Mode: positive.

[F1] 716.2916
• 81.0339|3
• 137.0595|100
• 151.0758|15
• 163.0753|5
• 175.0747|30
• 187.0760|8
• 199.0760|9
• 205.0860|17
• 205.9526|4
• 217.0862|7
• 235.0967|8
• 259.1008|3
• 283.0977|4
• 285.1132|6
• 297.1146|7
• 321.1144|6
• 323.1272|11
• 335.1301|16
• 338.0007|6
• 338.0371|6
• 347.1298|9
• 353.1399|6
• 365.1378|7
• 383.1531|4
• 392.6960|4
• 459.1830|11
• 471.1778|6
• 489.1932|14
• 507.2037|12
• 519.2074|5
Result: Likely formula C36H42O14 ([M+NH4]+, ion C36H46NO14+). RT = 313 s.
Peaks: 137.0595 C8H9O2+; 151.0758 C9H11O2+; 163.0753 C10H11O2+; 175.0747 C11H11O2+; 187.0760 C12H11O2+; 199.0760 C13H11O2+; 205.0860 C12H13O3+; 217.0862 C13H13O3+; 235.0967 C13H15O4+; 283.0977 C17H15O4+; 285.1132 C17H17O4+; 323.1272 C20H19O4+; 335.1301 C24H17NO+•; 365.1378 C22H21O5+; 383.1531 C15H27O11+; 519.2074 C23H35O13+

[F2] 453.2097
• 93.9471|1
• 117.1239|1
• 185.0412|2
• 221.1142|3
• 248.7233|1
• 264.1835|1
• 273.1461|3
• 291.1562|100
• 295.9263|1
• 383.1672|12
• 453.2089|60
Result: Likely formula C21H34O9 ([M+Na]+, ion C21H34NaO9+). RT = 313 s.
Peaks: 291.1562 C15H24NaO4+; 383.1672 C17H28NaO8+ loss of C4H6O; 453.2089 C21H34NaO9+ precursor

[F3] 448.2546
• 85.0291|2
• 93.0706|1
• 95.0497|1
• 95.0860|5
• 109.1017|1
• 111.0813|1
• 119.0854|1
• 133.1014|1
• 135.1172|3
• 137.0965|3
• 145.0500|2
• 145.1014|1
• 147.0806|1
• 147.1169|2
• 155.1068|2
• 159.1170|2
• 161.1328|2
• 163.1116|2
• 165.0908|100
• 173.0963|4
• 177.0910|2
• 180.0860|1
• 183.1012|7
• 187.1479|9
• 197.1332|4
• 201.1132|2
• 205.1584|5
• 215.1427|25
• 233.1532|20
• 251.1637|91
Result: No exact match. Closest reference: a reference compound, CC1=C(COC2OC(CO)C(O)C(O)C2O)C(C(CO)C(=O)O)CC1 ([M+NH4]+ 380.1915), shifted by +68.0626 (+C5H8). 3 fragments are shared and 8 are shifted. Formula C21H34O9, [M+NH4]+. The link is tentative. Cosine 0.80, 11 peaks. RT = 316 s.
Peaks: 93.0706 C7H9+; 95.0497 C6H7O+; 95.0860 C7H11+; 109.1017 C8H13+; 119.0854 C9H11+; 135.1172 C10H15+; 137.0965 C9H13O+; 147.0806 C10H11O+; 147.1169 C11H15+; 159.1170 C12H15+; 161.1328 C12H17+; 163.1116 C11H15O+; 165.0908 C10H13O2+; 183.1012 C10H15O3+; 187.1479 C14H19+; 205.1584 C14H21O+; 215.1427 C15H19O+; 233.1532 C15H21O2+; 251.1637 C15H23O3+

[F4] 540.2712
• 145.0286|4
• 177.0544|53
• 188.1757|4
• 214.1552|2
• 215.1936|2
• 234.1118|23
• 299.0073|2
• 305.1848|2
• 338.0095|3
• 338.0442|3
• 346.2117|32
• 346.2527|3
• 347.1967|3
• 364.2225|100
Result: Likely formula C29H37N3O7 ([M+H]+, ion C29H38N3O7+). Class: Cinnamic acids and derivatives. RT = 316 s.
Candidates for C29H37N3O7 [M+H]+, with the chance of each: COc1cc(C=CC(=O)NCCCCN(CCCNC(C)=O)C(=O)C=Cc2ccc(O)c(OC)c2)ccc1O (16%); COc1cc(C=CC(=O)NCCCN(CCCCNC(C)=O)C(=O)C=Cc2ccc(O)c(OC)c2)ccc1O (in silico) (12%); COc1cc(C=CC(=O)N(CCCCNCCCNC(C)=O)C(=O)C=Cc2ccc(O)c(OC)c2)ccc1O (in silico) (4%); other (68%)
Peaks: 145.0286 C9H5O2+; 177.0544 C10H9O3+; 234.1118 C13H16NO3+; 346.2117 C19H28N3O3+; 364.2225 C19H30N3O4+

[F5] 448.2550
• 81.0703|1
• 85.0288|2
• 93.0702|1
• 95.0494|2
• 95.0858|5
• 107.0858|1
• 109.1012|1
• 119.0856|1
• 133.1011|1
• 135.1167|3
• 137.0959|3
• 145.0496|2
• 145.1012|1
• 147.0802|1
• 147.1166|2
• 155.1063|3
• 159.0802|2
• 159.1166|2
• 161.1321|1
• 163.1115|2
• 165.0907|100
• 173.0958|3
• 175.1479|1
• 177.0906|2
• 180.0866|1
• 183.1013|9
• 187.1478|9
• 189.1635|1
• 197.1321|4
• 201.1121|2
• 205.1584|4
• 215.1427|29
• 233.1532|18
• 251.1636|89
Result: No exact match. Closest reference: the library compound, CC1=C(COC2OC(CO)C(O)C(O)C2O)C(C(CO)C(=O)O)CC1 ([M+NH4]+ 380.1915), shifted by +68.0626 (+C5H8). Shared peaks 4, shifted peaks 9. Ion C21H38NO9+, neutral C21H34O9. The scaffold is a hypothesis. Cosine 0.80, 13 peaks. RT = 316 s.
Peaks: 93.0702 C7H9+; 95.0494 C6H7O+; 95.0858 C7H11+; 107.0858 C8H11+; 109.1012 C8H13+; 119.0856 C9H11+; 135.1167 C10H15+; 137.0959 C9H13O+; 147.0802 C10H11O+; 147.1166 C11H15+; 159.1166 C12H15+; 161.1321 C12H17+; 163.1115 C11H15O+; 165.0907 C10H13O2+; 175.1479 C13H19+; 183.1013 C10H15O3+; 187.1478 C14H19+; 189.1635 C14H21+; 205.1584 C14H21O+; 215.1427 C15H19O+; 233.1532 C15H21O2+; 251.1636 C15H23O3+

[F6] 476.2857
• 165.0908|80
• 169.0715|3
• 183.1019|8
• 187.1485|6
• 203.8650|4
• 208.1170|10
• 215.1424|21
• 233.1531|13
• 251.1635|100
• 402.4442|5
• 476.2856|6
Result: Unknown. RT = 317 s

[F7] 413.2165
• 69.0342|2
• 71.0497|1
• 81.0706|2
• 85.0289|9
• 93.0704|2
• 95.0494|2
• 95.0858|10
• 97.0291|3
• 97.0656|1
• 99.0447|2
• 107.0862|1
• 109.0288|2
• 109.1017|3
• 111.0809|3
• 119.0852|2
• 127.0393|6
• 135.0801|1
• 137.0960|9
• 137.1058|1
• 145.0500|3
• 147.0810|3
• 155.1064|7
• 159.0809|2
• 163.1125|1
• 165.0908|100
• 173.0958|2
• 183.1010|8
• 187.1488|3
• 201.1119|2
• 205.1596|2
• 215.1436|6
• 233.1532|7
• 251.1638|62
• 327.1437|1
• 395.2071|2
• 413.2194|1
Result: Likely formula C21H32O8 ([M+H]+, ion C21H33O8+). RT = 318 s.
Peaks: 85.0289 C4H5O2+; 95.0858 C7H11+; 127.0393 C6H7O3+; 137.0960 C9H13O+; 155.1064 C9H15O2+; 165.0908 C10H13O2+; 183.1010 C10H15O3+; 215.1436 C15H19O+; 233.1532 C15H21O2+; 251.1638 C15H23O3+; 413.2194 C21H33O8+ precursor

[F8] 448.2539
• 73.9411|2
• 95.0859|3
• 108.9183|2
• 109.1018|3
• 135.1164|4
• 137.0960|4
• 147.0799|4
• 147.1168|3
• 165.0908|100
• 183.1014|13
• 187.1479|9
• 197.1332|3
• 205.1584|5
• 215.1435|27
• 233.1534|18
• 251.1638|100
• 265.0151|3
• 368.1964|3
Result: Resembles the [M+NH4]+ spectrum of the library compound (CC1=C(COC2OC(CO)C(O)C(O)C2O)C(C(CO)C(=O)O)CC1, m/z 380.1915); the precursor differs by +C5H8. 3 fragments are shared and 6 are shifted. So [M+NH4]+ of C21H34O9. Treat the relationship as a lead only. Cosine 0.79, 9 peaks. RT = 319 s.
Peaks: 95.0859 C7H11+; 109.1018 C8H13+; 135.1164 C10H15+; 137.0960 C9H13O+; 147.0799 C10H11O+; 147.1168 C11H15+; 165.0908 C10H13O2+; 183.1014 C10H15O3+; 187.1479 C14H19+; 205.1584 C14H21O+; 215.1435 C15H19O+; 233.1534 C15H21O2+; 251.1638 C15H23O3+

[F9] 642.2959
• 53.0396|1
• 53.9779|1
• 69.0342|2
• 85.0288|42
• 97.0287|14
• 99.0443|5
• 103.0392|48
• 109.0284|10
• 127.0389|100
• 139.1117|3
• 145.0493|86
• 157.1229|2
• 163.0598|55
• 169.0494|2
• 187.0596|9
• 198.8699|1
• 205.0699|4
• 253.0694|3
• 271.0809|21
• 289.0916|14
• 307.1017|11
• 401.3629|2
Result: Likely formula C27H44O16 ([M+NH4]+, ion C27H48NO16+). RT = 319 s.
Peaks: 85.0288 C4H5O2+; 97.0287 C5H5O2+; 99.0443 C5H7O2+; 103.0392 C4H7O3+; 109.0284 C6H5O2+; 127.0389 C6H7O3+; 145.0493 C6H9O4+; 163.0598 C6H11O5+; 187.0596 C8H11O5+; 271.0809 C12H15O7+; 289.0916 C12H17O8+; 307.1017 C12H19O9+

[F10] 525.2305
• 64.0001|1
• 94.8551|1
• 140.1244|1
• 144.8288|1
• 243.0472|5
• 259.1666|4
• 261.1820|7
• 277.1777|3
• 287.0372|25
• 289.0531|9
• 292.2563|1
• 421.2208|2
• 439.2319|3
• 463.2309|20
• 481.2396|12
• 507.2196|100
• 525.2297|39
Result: Likely formula C24H38O11 ([M+Na]+, ion C24H38NaO11+). RT = 320 s.
Peaks: 243.0472 C8H12NaO7+; 259.1666 C15H24NaO2+; 261.1820 C15H26NaO2+; 287.0372 C9H12NaO9+; 289.0531 C9H14NaO9+; 463.2309 C23H36NaO8+ loss of CH2O3; 481.2396 C23H38NaO9+ loss of CO2; 507.2196 C24H36NaO10+ loss of H2O; 525.2297 C24H38NaO11+ precursor

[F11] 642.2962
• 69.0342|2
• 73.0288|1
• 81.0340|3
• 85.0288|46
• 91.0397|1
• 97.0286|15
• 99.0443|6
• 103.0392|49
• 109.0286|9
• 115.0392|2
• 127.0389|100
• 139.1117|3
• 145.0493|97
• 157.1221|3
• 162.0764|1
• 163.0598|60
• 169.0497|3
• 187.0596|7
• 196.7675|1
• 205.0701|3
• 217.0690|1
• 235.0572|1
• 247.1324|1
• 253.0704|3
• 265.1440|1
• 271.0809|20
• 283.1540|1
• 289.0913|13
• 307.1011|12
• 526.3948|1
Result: Likely formula C27H44O16 ([M+NH4]+, ion C27H48NO16+). RT = 320 s.
Peaks: 85.0288 C4H5O2+; 97.0286 C5H5O2+; 99.0443 C5H7O2+; 103.0392 C4H7O3+; 109.0286 C6H5O2+; 127.0389 C6H7O3+; 145.0493 C6H9O4+; 163.0598 C6H11O5+; 187.0596 C8H11O5+; 271.0809 C12H15O7+; 289.0913 C12H17O8+; 307.1011 C12H19O9+

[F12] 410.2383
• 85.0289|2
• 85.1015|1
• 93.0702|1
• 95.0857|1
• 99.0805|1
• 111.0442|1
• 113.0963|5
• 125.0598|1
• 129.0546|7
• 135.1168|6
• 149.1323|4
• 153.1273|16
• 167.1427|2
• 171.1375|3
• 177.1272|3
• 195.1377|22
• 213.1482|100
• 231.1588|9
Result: Likely formula C18H32O9 ([M+NH4]+, ion C18H36NO9+). Class: Fatty Acyls. RT = 320 s.
Peaks: 113.0963 C7H13O+; 129.0546 C6H9O3+; 135.1168 C10H15+; 153.1273 C10H17O+; 195.1377 C12H19O2+; 213.1482 C12H21O3+; 231.1588 C12H23O4+

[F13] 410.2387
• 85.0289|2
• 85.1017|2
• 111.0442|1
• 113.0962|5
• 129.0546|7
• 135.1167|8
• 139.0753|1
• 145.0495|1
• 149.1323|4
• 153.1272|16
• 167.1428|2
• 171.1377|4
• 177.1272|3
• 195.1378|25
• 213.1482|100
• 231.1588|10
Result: Likely formula C18H32O9 ([M+NH4]+, ion C18H36NO9+). Class: Fatty Acyls. RT = 322 s.
Peaks: 113.0962 C7H13O+; 129.0546 C6H9O3+; 135.1167 C10H15+; 149.1323 C11H17+; 153.1272 C10H17O+; 171.1377 C10H19O2+; 195.1378 C12H19O2+; 213.1482 C12H21O3+; 231.1588 C12H23O4+

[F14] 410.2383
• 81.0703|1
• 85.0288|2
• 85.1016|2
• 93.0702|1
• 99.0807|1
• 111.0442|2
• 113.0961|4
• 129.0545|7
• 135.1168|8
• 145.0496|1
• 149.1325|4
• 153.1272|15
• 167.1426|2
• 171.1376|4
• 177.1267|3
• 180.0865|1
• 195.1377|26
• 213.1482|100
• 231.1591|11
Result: Likely formula C18H32O9 ([M+NH4]+, ion C18H36NO9+). Class: Fatty Acyls. RT = 323 s.
Peaks: 129.0545 C6H9O3+; 135.1168 C10H15+; 149.1325 C11H17+; 153.1272 C10H17O+; 195.1377 C12H19O2+; 213.1482 C12H21O3+; 231.1591 C12H23O4+

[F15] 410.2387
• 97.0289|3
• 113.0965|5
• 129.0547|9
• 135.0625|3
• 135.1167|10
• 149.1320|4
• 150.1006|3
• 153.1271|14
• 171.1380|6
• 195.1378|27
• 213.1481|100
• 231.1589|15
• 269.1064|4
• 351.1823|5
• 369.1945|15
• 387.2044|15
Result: Likely formula C18H32O9 ([M+NH4]+, ion C18H36NO9+). Class: Fatty Acyls. RT = 324 s.
Peaks: 113.0965 C7H13O+; 129.0547 C6H9O3+; 135.1167 C10H15+; 149.1320 C11H17+; 153.1271 C10H17O+; 171.1380 C10H19O2+; 195.1378 C12H19O2+; 213.1481 C12H21O3+; 231.1589 C12H23O4+

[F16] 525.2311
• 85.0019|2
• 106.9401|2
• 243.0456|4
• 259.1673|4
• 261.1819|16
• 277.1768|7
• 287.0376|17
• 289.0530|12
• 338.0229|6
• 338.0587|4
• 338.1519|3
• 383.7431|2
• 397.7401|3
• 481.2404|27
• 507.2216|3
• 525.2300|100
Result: Likely formula C24H38O11 ([M+Na]+, ion C24H38NaO11+). RT = 324 s.
Peaks: 259.1673 C15H24NaO2+; 261.1819 C15H26NaO2+; 277.1768 C15H26NaO3+; 287.0376 C9H12NaO9+; 289.0530 C9H14NaO9+; 338.1519 C21H22O4+•; 481.2404 C23H38NaO9+ loss of CO2; 507.2216 C24H36NaO10+ loss of H2O; 525.2300 C24H38NaO11+ precursor

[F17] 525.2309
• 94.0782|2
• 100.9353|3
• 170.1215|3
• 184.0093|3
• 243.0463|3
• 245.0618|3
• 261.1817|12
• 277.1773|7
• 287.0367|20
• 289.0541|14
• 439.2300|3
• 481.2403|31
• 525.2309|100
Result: Likely formula C24H38O11 ([M+Na]+, ion C24H38NaO11+). RT = 325 s.
Peaks: 261.1817 C15H26NaO2+; 277.1773 C15H26NaO3+; 287.0367 C9H12NaO9+; 289.0541 C9H14NaO9+; 439.2300 C21H36NaO8+ loss of C3H2O3; 481.2403 C23H38NaO9+ loss of CO2; 525.2309 C24H38NaO11+ precursor

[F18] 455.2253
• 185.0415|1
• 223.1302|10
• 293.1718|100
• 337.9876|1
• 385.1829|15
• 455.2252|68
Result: Likely formula C21H36O9 ([M+Na]+, ion C21H36NaO9+). RT = 325 s.
Candidates for C21H36O9 [M+Na]+, with the chance of each: Glucosyl (2E,6E,10x)-10,11-dihydroxy-2,6-farnesadienoate, CC(=CC(=O)OC1OC(CO)C(O)C(O)C1O)CCC=C(C)CCC(O)C(C)(C)O (13%); other (87%)
Peaks: 223.1302 C11H20NaO3+; 293.1718 C15H26NaO4+; 385.1829 C17H30NaO8+ loss of C4H6O; 455.2252 C21H36NaO9+ precursor

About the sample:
Sample origin: Aglaonema commutatum
MS platform: Orbitrap Fusion
Material: flower
Setting: botanical garden, adult live plants
Study: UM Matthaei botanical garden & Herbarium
